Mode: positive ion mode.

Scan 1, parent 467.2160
97.0282 / 44 (C5H5O2+)
107.0491 / 999 (C7H7O+)
128.0704 / 770 (C6H10NO2+)
234.1125 / 294 (C13H16NO3+)
Annotation: C26H31N2O6+ fits the precursor and fragments; [M+H]+ of C26H30N2O6. Structure not assigned. RT 189 s.

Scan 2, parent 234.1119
107.0487 / 253 (C7H7O+)
128.0702 / 347 (C6H10NO2+)
234.1123 / 999 (C13H16NO3+ (precursor))
Annotation: Ion formula C13H16NO3+; adduct and structure open. Estimated probability 0.99. RT 184 s.

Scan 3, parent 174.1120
41.0377 / 238 (C3H5+)
43.0181 / 532 (C2H3O+)
43.0541 / 999 (C3H7+)
44.0487 / 812 (C2H6N+)
56.0491 / 125
67.0534 / 88
69.0712 / 80
86.0963 / 350 (C5H12N+ (loss of C3H4O3))
92.0513 / 87
97.9633 / 97
Annotation: [M+H]+ of N-acetyl-l-leucine (C8H15NO3); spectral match. CC(=O)NC(CC(C)C)C(=O)O Isomers are not excluded. RT 165 s.

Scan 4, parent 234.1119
107.0490 / 274 (C7H7O+)
128.0703 / 363 (C6H10NO2+)
234.1126 / 999 (C13H16NO3+ (precursor))
Annotation: Ion formula C13H16NO3+; adduct and structure open. Estimated probability 1.00. RT 186 s.

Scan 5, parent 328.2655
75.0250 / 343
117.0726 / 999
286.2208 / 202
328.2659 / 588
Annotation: Not annotated. RT 213 s.

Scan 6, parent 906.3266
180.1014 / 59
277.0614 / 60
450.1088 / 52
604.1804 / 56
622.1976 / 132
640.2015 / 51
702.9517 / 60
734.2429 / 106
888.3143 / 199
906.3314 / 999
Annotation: Unassigned. RT 226 s.

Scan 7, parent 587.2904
131.0820 / 30 (C5H11N2O2+)
173.0918 / 66 (C7H13N2O3+)
285.1436 / 204 (C13H21N2O5+)
286.1519 / 45 (C13H22N2O5+•)
303.1544 / 384 (C13H23N2O6+)
475.2390 / 399 (C20H35N4O9+)
554.1654 / 28
569.2781 / 208
582.2233 / 28
587.2894 / 999 (C26H43N4O11+ (precursor))
Annotation: C26H43N4O11+; most likely C26H42N4O11 as [M+H]+. No structure assigned. Estimated probability 0.90. RT 176 s.
Possible structures for C26H42N4O11 [M+H]+ (probability): CC(=O)NC(CCCN(O)C(=O)C=C(C)CCOC(=O)C(CCCN(O)C(=O)C=C(C)CCO)NC(C)=O)C(=O)O (in silico), p=0.22; other, p=0.78

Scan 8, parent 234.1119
44.0488 / 73 (C2H6N+)
58.0280 / 33
77.0385 / 304 (C6H5+)
79.0538 / 107 (C6H7+)
107.0491 / 999 (C7H7O+)
Annotation: Ion formula C13H16NO3+; adduct and structure open. Estimated probability 1.00. RT 188 s.

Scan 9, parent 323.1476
175.0396 / 168 (C10H7O3+)
187.0367 / 40
203.0674 / 32
259.1344 / 69
269.1180 / 158 (C17H17O3+ (loss of 3 H2O))
287.1269 / 999 (C17H19O4+ (loss of 2 H2O))
Annotation: C17H23O6+; most likely C17H22O6 as [M+H]+. No structure assigned. Estimated probability 0.92. RT 230 s.

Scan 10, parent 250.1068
95.0485 / 745 (C6H7O+)
99.0439 / 983 (C5H7O2+)
107.0485 / 999 (C7H7O+)
126.0547 / 253 (C6H8NO2+)
144.0668 / 359
175.0762 / 692 (C11H11O2+ (loss of C2H5NO2))
176.1070 / 201 (C11H14NO+ (loss of C2H2O3))
222.1115 / 270 (C12H16NO3+ (loss of CO))
232.0964 / 309 (C13H14NO3+ (loss of H2O))
250.1062 / 615 (C13H16NO4+ (precursor))
Annotation: Ion formula C13H16NO4+; adduct and structure open. Estimated probability 0.98. RT 165 s.

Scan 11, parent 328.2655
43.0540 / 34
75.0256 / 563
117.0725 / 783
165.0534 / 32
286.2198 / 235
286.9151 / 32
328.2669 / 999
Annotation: Unknown. RT 204 s.

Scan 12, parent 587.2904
113.0593 / 58 (C6H9O2+)
131.0814 / 267 (C5H11N2O2+)
173.0920 / 843 (C7H13N2O3+)
191.1018 / 277 (C7H15N2O4+)
267.1361 / 38
285.1440 / 999 (C13H21N2O5+)
303.1548 / 453 (C13H23N2O6+)
475.2382 / 167 (C20H35N4O9+)
569.2825 / 82 (C26H41N4O10+ (loss of H2O))
587.2858 / 48 (C26H43N4O11+ (precursor))
Annotation: C26H43N4O11+; most likely C26H42N4O11 as [M+H]+. No structure assigned. Estimated probability 0.96. RT 180 s.
Possible structures for C26H42N4O11 [M+H]+ (probability): CC(=O)NC(CCCN(O)C(=O)C=C(C)CCOC(=O)C(CCCN(O)C(=O)C=C(C)CCO)NC(C)=O)C(=O)O (in silico), p=0.22; other, p=0.78

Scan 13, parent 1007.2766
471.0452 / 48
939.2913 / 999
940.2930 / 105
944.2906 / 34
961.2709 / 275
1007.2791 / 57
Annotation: Unassigned. RT 197 s.

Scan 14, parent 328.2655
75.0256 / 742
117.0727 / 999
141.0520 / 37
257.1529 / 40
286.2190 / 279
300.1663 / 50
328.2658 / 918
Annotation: Unknown. RT 206 s.

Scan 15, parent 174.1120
43.0158 / 40
44.0484 / 102
72.9377 / 45
85.0643 / 40 (C5H9O+ (loss of C3H7NO2))
86.0962 / 999 (C5H12N+ (loss of C3H4O3))
132.1010 / 68 (C6H14NO2+ (loss of C2H2O))
Annotation: C8H16NO3+; most likely C8H15NO3 as [M+H]+. No structure assigned. Estimated probability 1.00. RT 166 s.

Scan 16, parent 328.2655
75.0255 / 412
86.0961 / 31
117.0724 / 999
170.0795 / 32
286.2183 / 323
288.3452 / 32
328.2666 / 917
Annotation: Unassigned. RT 183 s.

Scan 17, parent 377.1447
43.0177 / 331 (C2H3O+)
45.0333 / 217 (C2H5O+)
57.0329 / 320 (C3H5O+)
61.0273 / 384
69.0335 / 277 (C4H5O+)
170.0730 / 240 (C12H10O+•)
172.0868 / 999 (C10H10N3+)
198.0667 / 646 (C11H8N3O+)
200.0814 / 236 (C11H10N3O+)
243.0869 / 510
Annotation: C17H20N4O6, [M+H]+: Riboflavin or an isomer (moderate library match). Cc1cc2nc3c(O)nc(=O)nc-3n(CC(O)C(O)C(O)CO)c2cc1C. Belongs to Pteridines and derivatives. RT 156 s.

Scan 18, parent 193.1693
43.0541 / 999 (C3H7+)
59.0485 / 42
71.0852 / 129 (C5H11+)
97.0758 / 46 (C5H9N2+ (loss of C7H12))
123.0917 / 556 (C7H11N2+ (loss of C5H10))
193.1687 / 244 (C12H21N2+ (precursor))
Annotation: Ion formula C12H21N2+; adduct and structure open. Estimated probability 0.99. RT 159 s.

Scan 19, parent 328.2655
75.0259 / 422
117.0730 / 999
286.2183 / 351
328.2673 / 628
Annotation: Unknown. RT 171 s.

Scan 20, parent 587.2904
131.0817 / 162 (C5H11N2O2+)
170.0782 / 45
173.0919 / 665 (C7H13N2O3+)
191.1023 / 297 (C7H15N2O4+)
285.1436 / 999 (C13H21N2O5+)
303.1557 / 529 (C13H23N2O6+)
397.2003 / 44 (C24H29O5+)
475.2381 / 93 (C20H35N4O9+)
569.2830 / 98 (C26H41N4O10+ (loss of H2O))
587.2833 / 58
Annotation: C26H43N4O11+; most likely C26H42N4O11 as [M+H]+. No structure assigned. Estimated probability 0.95. RT 181 s.
Possible structures for C26H42N4O11 [M+H]+ (probability): CC(=O)NC(CCCN(O)C(=O)C=C(C)CCOC(=O)C(CCCN(O)C(=O)C=C(C)CCO)NC(C)=O)C(=O)O (in silico), p=0.22; other, p=0.78

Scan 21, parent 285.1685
69.0337 / 92 (C4H5O+)
97.0627 / 111
109.1006 / 223 (C8H13+)
127.1111 / 148 (C8H15O+)
141.0544 / 139 (C7H9O3+)
203.1362 / 107
249.1484 / 276 (C15H21O3+ (loss of 2 H2O))
259.1139 / 83
267.1588 / 999 (C15H23O4+ (loss of H2O))
285.1679 / 264 (C15H25O5+ (precursor))
Annotation: C15H25O5+; most likely C15H24O5 as [M+H]+. No structure assigned. Estimated probability 0.96. RT 213 s.
Possible structures for C15H24O5 [M+H]+ (probability): 6-(2,9-dihydroxynonyl)-4-hydroxy-3-methyl-2H-pyran-2-one, Cc1c(O)cc(CC(O)CCCCCCCO)oc1=O, p=0.23; other, p=0.77

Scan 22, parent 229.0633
70.0655 / 33 (C4H8N+)
98.0577 / 41
108.0461 / 40
132.0110 / 33 (C4H6NO2S+ (loss of C5H7NO))
183.0911 / 54
184.0415 / 37
185.0180 / 30
186.0583 / 141 (C8H12NO2S+ (loss of HNCO))
212.0384 / 384 (C9H10NO3S+ (loss of NH3))
229.0647 / 999 (C9H13N2O3S+ (precursor))
Annotation: Ion formula C9H13N2O3S+; adduct and structure open. Likely class: Carboxylic acids and derivatives. Estimated probability 0.99. RT 155 s.

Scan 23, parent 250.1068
95.0493 / 234 (C6H7O+)
99.0437 / 518 (C5H7O2+)
107.0484 / 999 (C7H7O+)
118.9214 / 237
123.0811 / 272 (C8H11O+)
126.0548 / 228 (C6H8NO2+)
175.0753 / 706 (C11H11O2+ (loss of C2H5NO2))
176.1072 / 165 (C11H14NO+ (loss of C2H2O3))
232.0940 / 233
250.1068 / 929 (C13H16NO4+ (precursor))
Annotation: Ion formula C13H16NO4+; adduct and structure open. Estimated probability 0.98. RT 168 s.

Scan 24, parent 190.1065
41.0372 / 190
43.0177 / 517 (C2H3O+)
44.9909 / 231
55.0522 / 383
64.9353 / 289
67.0536 / 812 (C5H7+)
77.0381 / 247 (C6H5+)
81.0695 / 261 (C6H9+)
85.0650 / 999 (C5H9O+)
95.0503 / 177
Annotation: Ion formula C8H16NO4+; adduct and structure open. Estimated probability 0.98. RT 156 s.

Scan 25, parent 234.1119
100.0749 / 10
107.0487 / 251 (C7H7O+)
128.0707 / 294 (C6H10NO2+)
206.1161 / 19
234.1121 / 999 (C13H16NO3+ (precursor))
Annotation: Ion formula C13H16NO3+; adduct and structure open. Estimated probability 0.99. RT 180 s.

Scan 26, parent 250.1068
71.0489 / 138 (C4H7O+)
95.0499 / 419 (C6H7O+)
99.0439 / 968 (C5H7O2+)
107.0491 / 910 (C7H7O+)
175.0754 / 466 (C11H11O2+ (loss of C2H5NO2))
176.1079 / 162 (C11H14NO+ (loss of C2H2O3))
204.1032 / 365
222.1112 / 120
232.0968 / 358 (C13H14NO3+ (loss of H2O))
250.1077 / 999 (C13H16NO4+ (precursor))
Annotation: Ion formula C13H16NO4+; adduct and structure open. Estimated probability 0.98. RT 163 s.

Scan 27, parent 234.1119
107.0487 / 260 (C7H7O+)
128.0701 / 324 (C6H10NO2+)
206.1178 / 17 (C12H16NO2+ (loss of CO))
234.1118 / 999 (C13H16NO3+ (precursor))
Annotation: Ion formula C13H16NO3+; adduct and structure open. Estimated probability 1.00. RT 181 s.

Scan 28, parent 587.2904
114.0537 / 35
131.0811 / 195 (C5H11N2O2+)
173.0921 / 699 (C7H13N2O3+)
191.1030 / 241 (C7H15N2O4+)
285.1441 / 999 (C13H21N2O5+)
303.1544 / 658 (C13H23N2O6+)
475.2377 / 196
569.2802 / 97 (C26H41N4O10+ (loss of H2O))
587.2889 / 45 (C26H43N4O11+ (precursor))
Annotation: C26H43N4O11+; most likely C26H42N4O11 as [M+H]+. No structure assigned. Estimated probability 0.96. RT 176 s.
Possible structures for C26H42N4O11 [M+H]+ (probability): CC(=O)NC(CCCN(O)C(=O)C=C(C)CCOC(=O)C(CCCN(O)C(=O)C=C(C)CCO)NC(C)=O)C(=O)O (in silico), p=0.22; other, p=0.78

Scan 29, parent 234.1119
44.0485 / 73 (C2H6N+)
55.0166 / 134
58.0286 / 114 (C2H4NO+)
58.0645 / 32
69.0335 / 64 (C4H5O+)
77.0384 / 221 (C6H5+)
79.0538 / 82 (C6H7+)
97.0284 / 38
107.0488 / 999 (C7H7O+)
113.0592 / 37
Annotation: C13H16NO3+; most likely C13H15NO3 as [M+H]+. No structure assigned. Estimated probability 0.94. RT 197 s.

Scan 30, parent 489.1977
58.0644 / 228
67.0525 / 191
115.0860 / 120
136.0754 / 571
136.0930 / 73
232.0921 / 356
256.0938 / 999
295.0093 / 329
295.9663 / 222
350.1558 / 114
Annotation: No confident match or formula. RT 190 s.

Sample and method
Source: Penicillium atrosanguineum
Acquired on: 6545 Q-TOF LC/MS
Study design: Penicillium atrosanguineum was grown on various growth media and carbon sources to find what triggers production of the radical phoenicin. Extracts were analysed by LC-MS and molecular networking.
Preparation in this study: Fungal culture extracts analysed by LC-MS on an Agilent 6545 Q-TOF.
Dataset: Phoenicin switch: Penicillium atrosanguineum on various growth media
